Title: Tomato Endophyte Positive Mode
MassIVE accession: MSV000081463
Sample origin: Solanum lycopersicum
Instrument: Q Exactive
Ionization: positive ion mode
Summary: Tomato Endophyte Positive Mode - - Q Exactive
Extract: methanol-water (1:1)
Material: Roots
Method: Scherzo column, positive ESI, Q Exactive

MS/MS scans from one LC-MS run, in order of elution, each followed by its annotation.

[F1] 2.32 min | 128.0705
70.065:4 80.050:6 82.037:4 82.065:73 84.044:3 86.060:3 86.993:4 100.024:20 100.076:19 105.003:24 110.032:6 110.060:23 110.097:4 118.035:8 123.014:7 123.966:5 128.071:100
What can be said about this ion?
The ion is C6H10NO2+.
Peaks: 70.065 C4H8N+ (C2H2O2 lost); 80.050 C5H6N+ (CH4O2 lost); 82.065 C5H8N+ (CH2O2 lost); 84.044 C4H6NO+ (C2H4O lost); 86.060 C4H8NO+ (C2H2O lost); 100.076 C5H10NO+ (CO lost); 110.060 C6H8NO+ (H2O lost); 128.071 C6H10NO2+ precursor

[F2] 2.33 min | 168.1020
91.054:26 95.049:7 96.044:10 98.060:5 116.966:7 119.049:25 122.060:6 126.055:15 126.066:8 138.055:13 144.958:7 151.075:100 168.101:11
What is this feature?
Ion C9H14NO2+, likely [M+H]+ of C9H13NO2; structure open. Likely class: Phenols.
Peaks: 91.054 C7H7+ (C2H7NO2 lost); 95.049 C6H7O+ (C3H7NO lost); 96.044 C5H6NO+ (C4H8O lost); 98.060 C5H8NO+ (C4H6O lost); 119.049 C8H7O+ (CH7NO lost); 122.060 C7H8NO+ (C2H6O lost); 126.055 C6H8NO2+ (C3H6 lost); 138.055 C7H8NO2+ (C2H6 lost); 151.075 C9H11O2+ (NH3 lost); 168.101 C9H14NO2+ precursor
Structure candidates for C9H13NO2 [M+H]+, most likely first: 5-(2-Aminoethyl)-2-methoxyphenol, COc1ccc(CCN)cc1O, p=0.44; 3-methoxytyramine, COc1cc(CCN)ccc1O, p=0.06; other, p=0.50

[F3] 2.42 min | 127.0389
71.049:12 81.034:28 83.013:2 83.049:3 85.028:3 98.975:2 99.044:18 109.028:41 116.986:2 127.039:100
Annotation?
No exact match. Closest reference: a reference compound, Cc1cc(O)c(C)o1 ([M+H]+ 113.0597), shifted by +13.9793 (+O -H2). 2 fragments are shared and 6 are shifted. Ion C6H7O3+, neutral C6H6O3. Most simply CH2 oxidized to a carbonyl, position undetermined. The scaffold is a hypothesis.
Peaks: 71.049 C4H7O+ (C2O2 lost); 81.034 C5H5O+ (CH2O2 lost); 83.013 C4H3O2+ (C2H4O lost); 85.028 C4H5O2+ (C2H2O lost); 99.044 C5H7O2+ (CO lost); 109.028 C6H5O2+ (H2O lost); 127.039 C6H7O3+ precursor

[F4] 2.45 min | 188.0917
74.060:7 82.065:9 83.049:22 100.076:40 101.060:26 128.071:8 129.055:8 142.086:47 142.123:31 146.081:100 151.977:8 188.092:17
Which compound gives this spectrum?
The ion is C8H14NO4+.
Peaks: 74.060 C3H8NO+; 82.065 C5H8N+; 83.049 C5H7O+; 100.076 C5H10NO+ (C3H4O3 lost); 101.060 C5H9O2+ (C3H5NO2 lost); 128.071 C6H10NO2+ (C2H4O2 lost); 129.055 C6H9O3+ (C2H5NO lost); 142.086 C7H12NO2+ (CH2O2 lost); 146.081 C6H12NO3+ (C2H2O lost); 188.092 C8H14NO4+ precursor

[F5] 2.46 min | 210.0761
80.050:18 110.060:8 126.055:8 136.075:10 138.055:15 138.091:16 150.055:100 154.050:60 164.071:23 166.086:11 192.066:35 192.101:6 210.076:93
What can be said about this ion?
The ion is C10H12NO4+.
Peaks: 80.050 C5H6N+; 110.060 C6H8NO+; 126.055 C6H8NO2+ (C4H4O2 lost); 136.075 C8H10NO+ (C2H2O3 lost); 138.055 C7H8NO2+ (C3H4O2 lost); 138.091 C8H12NO+ (C2O3 lost); 150.055 C8H8NO2+ (C2H4O2 lost); 154.050 C7H8NO3+ (C3H4O lost); 164.071 C9H10NO2+ (CH2O2 lost); 166.086 C9H12NO2+ (CO2 lost); 192.066 C10H10NO3+ (H2O lost); 210.076 C10H12NO4+ precursor

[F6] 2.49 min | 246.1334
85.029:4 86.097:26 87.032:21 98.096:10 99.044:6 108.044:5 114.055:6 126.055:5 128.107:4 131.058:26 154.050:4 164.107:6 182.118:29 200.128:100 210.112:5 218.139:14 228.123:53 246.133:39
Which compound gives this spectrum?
The ion is C11H20NO5+. Likely class: Carboxylic acids and derivatives.
Peaks: 85.029 C4H5O2+; 86.097 C5H12N+; 98.096 C6H12N+; 99.044 C5H7O2+; 108.044 C6H6NO+; 114.055 C5H8NO2+; 126.055 C6H8NO2+; 128.107 C7H14NO+; 164.107 C10H14NO+ (CH6O4 lost); 182.118 C10H16NO2+ (CH2O2 + H2O lost); 200.128 C10H18NO3+ (CH2O2 lost); 210.112 C11H16NO3+ (2 H2O lost); 218.139 C10H20NO4+ (CO lost); 228.123 C11H18NO4+ (H2O lost); 246.133 C11H20NO5+ precursor

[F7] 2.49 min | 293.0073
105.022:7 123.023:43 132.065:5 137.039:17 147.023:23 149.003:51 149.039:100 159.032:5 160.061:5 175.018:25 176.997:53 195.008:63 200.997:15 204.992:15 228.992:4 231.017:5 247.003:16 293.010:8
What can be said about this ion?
Not annotated.

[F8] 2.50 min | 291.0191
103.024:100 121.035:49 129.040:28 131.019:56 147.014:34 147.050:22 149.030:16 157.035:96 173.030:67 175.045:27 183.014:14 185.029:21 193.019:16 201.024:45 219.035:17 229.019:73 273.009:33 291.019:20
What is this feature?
Unknown.

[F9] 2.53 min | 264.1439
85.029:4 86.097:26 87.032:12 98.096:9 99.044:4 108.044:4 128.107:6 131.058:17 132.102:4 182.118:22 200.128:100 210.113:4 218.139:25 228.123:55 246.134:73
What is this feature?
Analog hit: a known compound | CC(C)CC(NC(C=O)C(O)C(O)C(O)CO)C(=O)O | [M+H]+ | delta -30.0106 | -CH2O. 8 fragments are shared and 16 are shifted. Likely C11H21NO6, observed as [M+H]+. Treat the relationship as a lead only.
Peaks: 85.029 C4H5O2+; 86.097 C5H12N+; 98.096 C6H12N+; 99.044 C5H7O2+; 128.107 C7H14NO+; 132.102 C6H14NO2+; 182.118 C10H16NO2+ (CH6O4 lost); 200.128 C10H18NO3+ (CH2O2 + H2O lost); 210.113 C11H16NO3+ (3 H2O lost); 218.139 C10H20NO4+ (CH2O2 lost); 228.123 C11H18NO4+ (2 H2O lost); 246.134 C11H20NO5+ (H2O lost)

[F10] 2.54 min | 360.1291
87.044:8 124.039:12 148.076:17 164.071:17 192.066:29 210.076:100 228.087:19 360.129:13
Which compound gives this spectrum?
The ion is C15H22NO9+.
Peaks: 87.044 C4H7O2+; 124.039 C6H6NO2+; 148.076 C9H10NO+; 164.071 C9H10NO2+; 192.066 C10H10NO3+; 210.076 C10H12NO4+; 228.087 C10H14NO5+; 360.129 C15H22NO9+ precursor

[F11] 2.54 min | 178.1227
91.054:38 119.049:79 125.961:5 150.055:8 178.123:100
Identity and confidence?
The ion is C11H16NO+.
Peaks: 91.054 C7H7+ (C4H9NO lost); 119.049 C8H7O+ (C3H9N lost); 178.123 C11H16NO+ precursor
Structure candidates for C11H16NO [M]+, most likely first: [(E)-2-(4-hydroxyphenyl)ethenyl]-trimethylazanium, C[N+](C)(C)C=Cc1ccc(O)cc1, p=0.12; trimethyl(phenacyl)azanium, C[N+](C)(C)CC(=O)c1ccccc1, p=0.10; trimethyl-(4-methylbenzoyl)azanium, Cc1ccc(C(=O)[N+](C)(C)C)cc1, p=0.06; (2-formylphenyl)methyl-trimethylazanium, C[N+](C)(C)Cc1ccccc1C=O, p=0.05; other, p=0.67

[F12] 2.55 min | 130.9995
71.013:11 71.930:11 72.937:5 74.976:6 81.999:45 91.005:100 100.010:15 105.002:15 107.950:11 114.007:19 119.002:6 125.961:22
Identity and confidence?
Not annotated.
